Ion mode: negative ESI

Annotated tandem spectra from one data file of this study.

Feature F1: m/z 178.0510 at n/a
69.935 6
70.096 7
90.998 10
134.061 100 C8H8NO- (CO2 lost)
134.988 6
178.051 40 precursor
Annotation: Likely formula C9H9NO3 ([M-H]-, ion C9H8NO3-).
Possible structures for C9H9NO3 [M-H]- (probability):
4-Acetamidobenzoic acid, CC(=O)Nc1ccc(C(=O)O)cc1 (0.16)
Hippuric acid, O=C(O)CNC(=O)c1ccccc1 (0.08)
something else (0.76)

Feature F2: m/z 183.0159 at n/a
53.967 4
56.994 4
69.009 69 C2HN2O- (C3H2N2O3 lost)
69.041 50
69.950 11
96.020 61 C3H2N3O- (C2HNO3 lost)
97.004 100 C3HN2O2- (C2H2N2O2 lost)
109.912 5
112.999 19 C3HN2O3- (C2H2N2O lost)
140.010 12 C4H2N3O3- (HNCO lost)
Annotation: Likely formula C5H4N4O4 ([M-H]-, ion C5H3N4O4-).
Possible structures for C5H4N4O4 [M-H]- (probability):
5-Hydroxyisourate, O=C1N=C(O)C2(O)NC(O)=NC2=N1 (0.30)
1,3,6,8-Tetraazaspiro[4.4]nonane-2,4,7,9-tetrone, O=C1NC(=O)C2(N1)NC(=O)NC2=O (0.16)
1-hydroxy-7,9-dihydro-3H-purine-2,6,8-trione, O=c1[nH]c2[nH]c(=O)n(O)c(=O)c2[nH]1 (0.09)
O=C1NC(=O)C23NC(=O)NC2(N1)O3 (0.07)
8,8-dihydroxy-3H-purine-2,6-dione, O=c1[nH]c(=O)c2c([nH]1)=NC(O)(O)N=2 (0.06)
something else (0.32)

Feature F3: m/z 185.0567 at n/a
70.917 25
78.958 8
82.030 61 C4H4NO- (C3H5NO3 lost)
85.041 55 C3H5N2O- (C4H4O3 lost)
112.028 9
113.036 13 C4H5N2O2- (C3H4O2 lost)
113.072 11 C5H9N2O- (C2O3 lost)
132.917 21
141.067 100 C6H9N2O2- (CO2 lost)
185.057 15 precursor
Annotation: Ion C7H9N2O4-; neutral C7H10N2O4, RDBE 4; structure open.

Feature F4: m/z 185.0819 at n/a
57.034 39 C3H5O- (C6H8O3 lost)
59.013 25 C2H3O2- (C7H10O2 lost)
70.006 34
71.050 89 C4H7O- (C5H6O3 lost)
83.050 48 C5H7O- (C4H6O3 lost)
97.029 7 C5H5O2- (C4H8O2 lost)
115.040 100 C5H7O3- (C4H6O lost)
123.082 32 C8H11O- (CH2O3 lost)
139.872 7
167.070 7 C9H11O3- (H2O lost)
Annotation: Likely formula C9H14O4 ([M-H]-, ion C9H13O4-). Class: Keto acids and derivatives.
Possible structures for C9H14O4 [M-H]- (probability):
CC(=O)CCC(CC(C)=O)C(=O)O (in silico) (0.05)
3-acetyl-6-oxoheptanoic acid, CC(=O)CCC(CC(=O)O)C(C)=O (0.04)
4,8-dioxononanoic acid, CC(=O)CCCC(=O)CCC(=O)O (in silico) (0.04)
something else (0.87)

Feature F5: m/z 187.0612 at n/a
59.013 65 C2H3O2- (C6H8O3 lost)
61.988 24
71.050 87 C4H7O- (C4H4O4 lost)
83.050 38 C5H7O- (C3H4O4 lost)
97.029 24 C5H5O2- (C3H6O3 lost)
115.040 100 C5H7O3- (C3H4O2 lost)
125.061 60 C7H9O2- (CH2O3 lost)
141.868 66
169.051 30 C8H9O4- (H2O lost)
187.061 21 precursor
Annotation: Ion formula C8H11O5-; adduct and structure open. Class: Keto acids and derivatives.

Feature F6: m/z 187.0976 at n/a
57.034 4 C3H5O- (C6H10O3 lost)
61.988 14
97.066 14 C6H9O- (C3H6O3 lost)
99.925 3
107.050 10 C7H7O- (C2H8O3 lost)
123.082 8 C8H11O- (CH2O2 + H2O lost)
125.097 100 C8H13O- (CH2O3 lost)
141.868 35
159.879 11
187.097 26 precursor
Annotation: Ion formula C9H15O4-; adduct and structure open.

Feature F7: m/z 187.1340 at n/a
59.013 100 C2H3O2- (C8H16O lost)
61.988 18
99.926 4
141.868 44
159.879 14
187.134 5 precursor
Annotation: Ion formula C10H19O3-; adduct and structure open.

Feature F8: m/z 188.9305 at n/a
61.988 5
69.960 4
78.919 37 Br- (C4H2N2O2 lost)
114.907 3
116.923 5
132.918 39
143.865 13
160.913 4 C3BrNO2-•
161.876 3
188.930 100 precursor
Annotation: Ion formula C4H2BrN2O2-; adduct and structure open.

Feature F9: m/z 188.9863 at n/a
79.957 10
108.022 3
109.029 100 C6H5O2- (SO3 lost)
127.076 6
129.055 8
132.918 6
143.865 4
188.986 12 precursor
Annotation: Likely formula C6H6O5S ([M-H]-, ion C6H5O5S-).
Possible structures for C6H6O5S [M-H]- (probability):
Pyrocatechol sulfate, O=S(=O)(O)Oc1ccccc1O (0.33)
Quinol sulfate, O=S(=O)(O)Oc1ccc(O)cc1 (0.05)
something else (0.62)

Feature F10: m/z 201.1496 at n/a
59.013 100 C2H3O2- (C9H18O lost)
116.948 4
201.149 5 precursor
Annotation: Likely formula C11H22O3 ([M-H]-, ion C11H21O3-).

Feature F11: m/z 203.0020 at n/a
79.957 47
108.022 100 C6H4O2-•
123.045 69 C7H7O2- (SO3 lost)
158.923 3
174.918 33
176.934 8
192.929 42
203.002 17 precursor
Annotation: Likely formula C7H8O5S ([M-H]-, ion C7H7O5S-). Class: Organic sulfuric acids and derivatives.
Possible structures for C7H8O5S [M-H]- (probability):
2-Methoxyphenol sulfate, COc1ccccc1OS(=O)(=O)O (0.28)
something else (0.72)

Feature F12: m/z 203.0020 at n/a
79.957 17
80.026 5
108.022 67 C6H4O2-•
123.045 100 C7H7O2- (SO3 lost)
158.923 5
174.918 26
176.934 5
192.929 39
203.002 21 precursor
Annotation: Likely formula C7H8O5S ([M-H]-, ion C7H7O5S-). Class: Organic sulfuric acids and derivatives.
Possible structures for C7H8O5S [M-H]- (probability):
2-Methoxyphenol sulfate, COc1ccccc1OS(=O)(=O)O (0.28)
something else (0.72)

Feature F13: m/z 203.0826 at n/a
72.009 12 C2H2NO2- (C9H9N lost)
74.024 42 C2H4NO2- glycinate
116.050 100 C8H6N- from *c1c[nH]c2ccccc12
130.066 3 C9H8N- from *Cc1c[nH]c2ccccc12
142.066 26 C10H8N- (CH3NO2 lost)
159.093 10 C10H11N2- (CO2 lost)
174.918 5
192.929 7
203.083 22 precursor
Annotation: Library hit: Tryptophan; C11H12N2O2; [M-H]-; NC(Cc1c[nH]c2ccccc12)C(=O)O. Compound class: Indoles and derivatives.

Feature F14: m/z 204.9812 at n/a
78.959 8
81.034 6 C5H5O- (CO5S lost)
114.951 7
125.024 100 C6H5O3- (SO3 lost)
125.873 66
160.842 18
160.912 9
176.896 5
176.908 10
194.927 3
Annotation: Likely formula C6H6O6S ([M-H]-, ion C6H5O6S-).

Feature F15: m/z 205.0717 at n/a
59.013 27 C2H3O2- (C6H10O4 lost)
69.034 100 C4H5O- (C4H8O5 lost)
113.024 26 C5H5O3- (C3H8O3 lost)
139.895 16
Annotation: Ion formula C8H13O6-; adduct and structure open.
Possible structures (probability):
Monomethyl glutaric acid, COC(=O)CCCC(=O)O as [M+CH3COO]- (0.30)
CC(O)C1OC(C(=O)O)CC(O)C1O as [M-H]- (0.11)
something else (0.59)

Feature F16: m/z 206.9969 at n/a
71.050 60 C4H7O- (C2O5S lost)
75.003 4
79.957 100
80.965 37 HO3S- (C6H6O3 lost)
87.925 4
118.993 7
127.040 23 C6H7O3- (SO3 lost)
206.997 22 precursor
Annotation: Likely formula C6H8O6S ([M-H]-, ion C6H7O6S-).
Possible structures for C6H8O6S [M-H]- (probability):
furaneol sulfate, CC1=C(OS(=O)(=O)O)C(=O)C(C)O1 (0.34)
4.5-Dimethyl-3-hydroxy-2,5-dihydrofuran-2-one sulfate, CC1=C(OS(=O)(=O)O)C(=O)OC1C (0.05)
something else (0.61)

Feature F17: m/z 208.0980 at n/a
61.988 13
68.951 2
78.958 1
148.077 1 C9H10NO- (C2H4O2 lost)
148.173 1
163.077 6 C10H11O2- (CH3NO lost)
163.100 1
165.966 1
178.101 2
208.098 100 precursor
Annotation: Ion formula C11H14NO3-; adduct and structure open.

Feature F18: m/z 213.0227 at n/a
79.957 22
132.058 6
133.066 100 C9H9O- (SO3 lost)
213.023 14 precursor
Annotation: Likely formula C9H10O4S ([M-H]-, ion C9H9O4S-). Class: Organic sulfuric acids and derivatives.
Possible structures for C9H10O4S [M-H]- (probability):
(4-prop-1-enylphenyl) hydrogen sulfate, CC=Cc1ccc(OS(=O)(=O)O)cc1 (in silico) (0.13)
something else (0.87)

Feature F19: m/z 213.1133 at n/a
57.034 77 C3H5O- (C8H12O3 lost)
59.013 9 C2H3O2- (C9H14O2 lost)
61.994 5
71.050 100 C4H7O- (C7H10O3 lost)
83.050 6 C5H7O- (C6H10O3 lost)
97.066 7 C6H9O- (C5H8O3 lost)
129.056 6 C6H9O3- (C5H8O lost)
169.123 12 C10H17O2- (CO2 lost)
195.102 8 C11H15O3- (H2O lost)
213.113 31 precursor
Annotation: Likely formula C11H18O4 ([M-H]-, ion C11H17O4-).

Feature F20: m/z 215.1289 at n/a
59.013 100 C2H3O2- (C9H16O2 lost)
61.988 9
125.873 63
126.881 14
159.936 10
Annotation: Likely formula C11H20O4 ([M-H]-, ion C11H19O4-).
Possible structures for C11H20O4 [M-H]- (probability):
3-hydroxy-9-(oxiran-2-yl)nonanoic acid, O=C(O)CC(O)CCCCCCC1CO1 (0.45)
CC(=O)CCCCCCC(O)CC(=O)O (in silico) (0.03)
something else (0.52)

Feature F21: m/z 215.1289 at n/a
61.988 16
122.894 8
125.873 62
126.881 13
153.128 96 C10H17O- (CH2O3 lost)
159.936 12
197.118 100 C11H17O3- (H2O lost)
215.129 95 precursor
Annotation: Ion formula C11H19O4-; adduct and structure open. Class: Fatty Acyls.

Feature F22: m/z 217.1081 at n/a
59.013 44 C2H3O2- (C8H14O3 lost)
127.870 34
128.878 6
155.107 31 C9H15O2- (CH2O3 lost)
157.087 100 C8H13O3- (C2H4O2 lost)
217.108 5 precursor
Annotation: Ion formula C10H17O5-; adduct and structure open.

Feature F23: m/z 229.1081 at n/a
57.034 12 C3H5O- (C8H12O4 lost)
58.007 7
71.050 11 C4H7O- (C7H10O4 lost)
99.009 100 C4H3O3- (C7H14O2 lost)
167.107 35 C10H15O2- (CH2O3 lost)
184.877 13
185.119 11 C10H17O3- (CO2 lost)
193.087 39 C11H13O3- (2 H2O lost)
211.098 92 C11H15O4- (H2O lost)
229.107 37 precursor
Annotation: Likely formula C11H18O5 ([M-H]-, ion C11H17O5-). Class: Keto acids and derivatives.
Possible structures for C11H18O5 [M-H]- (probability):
4-oxoundecanedioic acid, O=C(O)CCCCCCC(=O)CCC(=O)O (in silico) (0.19)
something else (0.81)

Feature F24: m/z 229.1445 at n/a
59.013 100 C2H3O2- (C10H18O2 lost)
167.144 3
181.897 4
184.876 19
202.887 7
Annotation: Likely formula C12H22O4 ([M-H]-, ion C12H21O4-).

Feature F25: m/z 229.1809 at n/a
59.013 100 C2H3O2- (C11H22O lost)
96.960 28
132.869 3
181.897 4
184.878 7
202.887 3
213.130 14
229.180 4 precursor
Annotation: Ion formula C13H25O3-; adduct and structure open.

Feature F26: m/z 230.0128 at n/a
79.957 6
107.038 37 C6H5NO-•
150.056 100 C8H8NO2- from *Oc1ccc(NC(C)=O)cc1
230.013 11 precursor
Annotation: Best structure, with high confidence: Paracetamol sulfate, CC(=O)Nc1ccc(OS(=O)(=O)O)cc1 (C8H9NO5S, [M-H]-).
Possible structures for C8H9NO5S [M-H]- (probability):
Paracetamol sulfate, CC(=O)Nc1ccc(OS(=O)(=O)O)cc1 (0.94)
something else (0.06)

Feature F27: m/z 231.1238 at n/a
59.013 40 C2H3O2- (C9H16O3 lost)
169.123 28 C10H17O2- (CH2O3 lost)
171.102 100 C9H15O3- (C2H4O2 lost)
231.124 7 precursor
Annotation: Ion formula C11H19O5-; adduct and structure open. Class: Hydroxy acids and derivatives.

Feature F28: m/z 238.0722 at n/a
96.960 11
179.059 7
194.083 100 C10H12NO3- (CO2 lost)
238.072 37 precursor
Annotation: Likely formula C11H13NO5 ([M-H]-, ion C11H12NO5-).

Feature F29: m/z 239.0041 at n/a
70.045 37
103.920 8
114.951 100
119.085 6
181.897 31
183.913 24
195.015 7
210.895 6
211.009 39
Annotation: No annotation.

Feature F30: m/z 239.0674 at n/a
123.033 3
149.048 6 C8H7NO2-•
151.077 4 C9H11O2- (CN2O3 lost)
176.035 4 C9H6NO3- (CH5NO2 lost)
177.044 11 C9H7NO3-•
178.051 3 C9H8NO3- (CH3NO2 lost)
181.898 4
183.914 3
207.042 40 C9H7N2O4- (CH4O lost)
239.068 100 precursor
Annotation: Likely formula C10H12N2O5 ([M-H]-, ion C10H11N2O5-).
Possible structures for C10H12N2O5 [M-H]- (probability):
Dinoterb, CC(C)(C)c1cc([N+](=O)[O-])cc([N+](=O)[O-])c1O (0.21)
4-tert-butyl-2,6-dinitrophenol, CC(C)(C)c1cc([N+](=O)[O-])c(O)c([N+](=O)[O-])c1 (0.04)
something else (0.75)

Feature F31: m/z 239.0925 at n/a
135.081 5 C9H11O- (C3H4O4 lost)
149.097 3 C10H13O- (C2H2O4 lost)
151.113 86 C10H15O- (C2O4 lost)
181.897 9
183.913 8
195.102 100 C11H15O3- (CO2 lost)
Annotation: Level 2: CMPF | C12H16O5 | [M-H]- | c1(C(=O)O)c(CCC(=O)O)oc(CCC)c1C. Compound class: Lipids and lipid-like molecules > Fatty Acyls.

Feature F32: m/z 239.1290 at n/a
69.091 14
69.917 7
96.960 18
109.066 9 C7H9O- (C6H10O3 lost)
139.040 29 C7H7O3- (C6H12O lost)
154.064 53 C8H10O3-•
167.145 14 C11H19O- (C2O3 lost)
181.898 15
183.914 11
195.139 100 C12H19O2- (CO2 lost)
Annotation: Likely formula C13H20O4 ([M-H]-, ion C13H19O4-).
Possible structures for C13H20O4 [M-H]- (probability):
CC(C)CC(=O)C1=C(O)C(CC(C)C)OC1=O (0.07)
CC(C)(C)C(=O)C1(O)OC(=O)C=C1C(C)(C)C (in silico) (0.07)
something else (0.86)

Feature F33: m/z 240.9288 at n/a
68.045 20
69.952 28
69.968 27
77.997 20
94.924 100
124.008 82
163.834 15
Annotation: Not annotated.

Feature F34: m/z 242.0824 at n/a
59.013 5 C2H3O2- (C12H9NO lost)
169.066 9 C12H9O- (C2H3NO2 lost)
197.061 16 C13H9O2- (CH3NO lost)
227.059 68 C13H9NO3-•
242.083 100 precursor
Annotation: Likely formula C14H13NO3 ([M-H]-, ion C14H12NO3-).

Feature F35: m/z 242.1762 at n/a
181.160 62 C12H21O- (CH3NO2 lost)
224.165 15 C13H22NO2- (H2O lost)
225.150 97 C13H21O3- (NH3 lost)
242.176 100 precursor
Annotation: Likely formula C13H25NO3 ([M-H]-, ion C13H24NO3-). Class: Fatty Acyls.
Possible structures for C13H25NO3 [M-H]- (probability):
13-amino-13-oxotridecanoic acid, NC(=O)CCCCCCCCCCCC(=O)O (in silico) (0.17)
something else (0.83)

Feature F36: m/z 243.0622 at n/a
82.030 4 C4H4NO- (C5H7NO5 lost)
110.025 21 C5H4NO2- (C4H7NO4 lost)
140.035 12 C6H6NO3- (C3H5NO3 lost)
153.031 100 C6H5N2O3- (C3H6O3 lost)
183.041 9 C7H7N2O4- (C2H4O2 lost)
Annotation: Best structure, with high confidence: Pseudouridine, O=c1[nH]cc(C2OC(CO)C(O)C2O)c(=O)[nH]1 (C9H12N2O6, [M-H]-). Class: Nucleoside and nucleotide analogues.
Possible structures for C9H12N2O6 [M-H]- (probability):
Pseudouridine, O=c1[nH]cc(C2OC(CO)C(O)C2O)c(=O)[nH]1 (0.95)
something else (0.05)

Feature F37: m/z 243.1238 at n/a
57.034 6
58.048 6
71.050 6 C4H7O- (C8H12O4 lost)
99.009 28 C4H3O3- from *C(=O)CCC(=O)O
181.123 31 C11H17O2- (CH2O3 lost)
197.154 5
199.134 12 C11H19O3- (CO2 lost)
207.103 50 C12H15O3- (2 H2O lost)
225.113 100 C12H17O4- (H2O lost)
243.124 33 precursor
Annotation: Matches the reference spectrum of 4-Oxododecanedioic acid. Formula C12H20O5, ion [M-H]-, structure OC(=O)CCCCCCCC(=O)CCC(=O)O. In shorthand, FA 12:2;O3. Belongs to Organic acids and derivatives / Keto acids and derivatives.

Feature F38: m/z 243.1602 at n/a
59.013 100 C2H3O2- (C11H20O2 lost)
181.159 6 C12H21O- (CH2O3 lost)
Annotation: Likely formula C13H24O4 ([M-H]-, ion C13H23O4-).
